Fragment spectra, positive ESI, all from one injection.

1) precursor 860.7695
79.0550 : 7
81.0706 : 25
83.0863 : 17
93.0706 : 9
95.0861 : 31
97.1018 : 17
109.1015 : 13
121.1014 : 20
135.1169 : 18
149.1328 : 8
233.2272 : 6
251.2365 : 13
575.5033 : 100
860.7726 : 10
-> [M+NH4]+ of TG 51:3, C54H98O6 (rule-based lipid annotation). Retention 31.0 min.
Peaks: 79.0550 C6H7+; 81.0706 C6H9+; 83.0863 C6H11+; 93.0706 C7H9+; 95.0861 C7H11+; 97.1018 C7H13+; 109.1015 C8H13+; 121.1014 C9H13+; 135.1169 C10H15+; 149.1328 C11H17+; 233.2272 C17H29+; 860.7726 precursor

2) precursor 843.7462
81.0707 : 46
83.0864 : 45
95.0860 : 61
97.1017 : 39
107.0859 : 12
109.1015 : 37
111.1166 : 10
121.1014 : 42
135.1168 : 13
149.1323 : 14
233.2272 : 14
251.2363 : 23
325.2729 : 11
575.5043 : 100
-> C54H99O6+; most likely C54H98O6 as [M+H]+. No structure assigned. Estimated probability 0.90. Retention 31.0 min.
Peaks: 81.0707 C6H9+; 83.0864 C6H11+; 95.0860 C7H11+; 97.1017 C7H13+; 107.0859 C8H11+; 109.1015 C8H13+; 111.1166 C8H15+; 121.1014 C9H13+; 135.1168 C10H15+; 149.1323 C11H17+; 233.2272 C17H29+; 575.5043 C37H67O4+

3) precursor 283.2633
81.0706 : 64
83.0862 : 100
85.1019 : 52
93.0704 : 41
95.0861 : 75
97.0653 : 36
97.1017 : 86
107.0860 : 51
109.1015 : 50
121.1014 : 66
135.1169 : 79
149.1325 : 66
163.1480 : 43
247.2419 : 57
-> The ion is C18H35O2+. Estimated probability 1.00. Retention 31.0 min.
Peaks: 81.0706 C6H9+; 83.0862 C6H11+; 85.1019 C6H13+; 93.0704 C7H9+; 95.0861 C7H11+; 97.0653 C6H9O+; 97.1017 C7H13+; 107.0860 C8H11+; 109.1015 C8H13+; 121.1014 C9H13+; 135.1169 C10H15+; 149.1325 C11H17+

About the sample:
Sample origin: Homo sapiens
Instrument: Exactive (Thermo Scientific)
Material: hepatoma cells
Extract: chloroform/methanol
Strain: HepG2
Treatment: palmitate
Dataset: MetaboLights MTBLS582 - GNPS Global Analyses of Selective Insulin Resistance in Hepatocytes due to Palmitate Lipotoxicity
Keywords: Homo sapiens
MassIVE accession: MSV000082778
